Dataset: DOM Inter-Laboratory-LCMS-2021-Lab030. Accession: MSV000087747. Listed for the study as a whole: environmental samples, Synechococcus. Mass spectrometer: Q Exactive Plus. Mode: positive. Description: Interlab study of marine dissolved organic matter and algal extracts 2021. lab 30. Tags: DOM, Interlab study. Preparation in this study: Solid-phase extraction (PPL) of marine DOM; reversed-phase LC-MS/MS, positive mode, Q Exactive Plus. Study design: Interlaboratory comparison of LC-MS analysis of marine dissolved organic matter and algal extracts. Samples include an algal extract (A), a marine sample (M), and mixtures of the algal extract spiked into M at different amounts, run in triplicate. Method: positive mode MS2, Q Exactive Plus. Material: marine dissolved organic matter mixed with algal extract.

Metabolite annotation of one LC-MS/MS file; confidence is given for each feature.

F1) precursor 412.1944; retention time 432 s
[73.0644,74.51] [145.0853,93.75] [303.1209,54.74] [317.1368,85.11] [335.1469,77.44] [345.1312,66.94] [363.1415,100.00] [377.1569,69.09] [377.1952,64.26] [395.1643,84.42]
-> Ion formula C20H30NO8+; adduct and structure open.
Annotated peaks: 377.1569 C20H25O7+ (H2O + NH3 lost); 363.1415 C19H23O7+ (CH7NO lost); 345.1312 C19H21O6+ (CH9NO2 lost); 335.1469 C18H23O6+ (C2H7NO2 lost); 317.1368 C18H21O5+ (C2H9NO3 lost); 303.1209 C17H19O5+ (C3H11NO3 lost); 145.0853 C7H13O3+; 73.0644 C4H9O+

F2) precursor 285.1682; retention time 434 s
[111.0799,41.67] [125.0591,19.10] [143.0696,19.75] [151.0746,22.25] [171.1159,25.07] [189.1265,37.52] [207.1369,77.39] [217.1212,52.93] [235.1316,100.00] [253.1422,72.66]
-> Likely formula C15H24O5 ([M+H]+, ion C15H25O5+).
Annotated peaks: 253.1422 C14H21O4+ (CH4O lost); 235.1316 C14H19O3+ (CH6O2 lost); 217.1212 C14H17O2+ (CH8O3 lost); 207.1369 C13H19O2+ (C2H6O3 lost); 189.1265 C13H17O+ (C2H8O4 lost); 171.1159 C13H15+ (C2H10O5 lost); 151.0746 C9H11O2+ (C6H14O3 lost); 143.0696 C7H11O3+ (C8H14O2 lost); 125.0591 C7H9O2+ (C8H16O3 lost); 111.0799 C7H11O+ (C8H14O4 lost)

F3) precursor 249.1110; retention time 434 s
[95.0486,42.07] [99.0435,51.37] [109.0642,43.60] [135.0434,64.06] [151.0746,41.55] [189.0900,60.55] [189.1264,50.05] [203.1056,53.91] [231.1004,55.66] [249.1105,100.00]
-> Ion formula C14H17O4+; adduct and structure open.
Annotated peaks: 249.1105 precursor; 231.1004 C14H15O3+ (H2O lost); 203.1056 C13H15O2+ (CH2O2 lost); 189.0900 C12H13O2+ (C2H4O2 lost); 151.0746 C9H11O2+ (C5H6O2 lost); 135.0434 C8H7O2+ (C6H10O2 lost); 109.0642 C7H9O+ (C7H8O3 lost); 99.0435 C5H7O2+ (C9H10O2 lost); 95.0486 C6H7O+ (C8H10O3 lost)
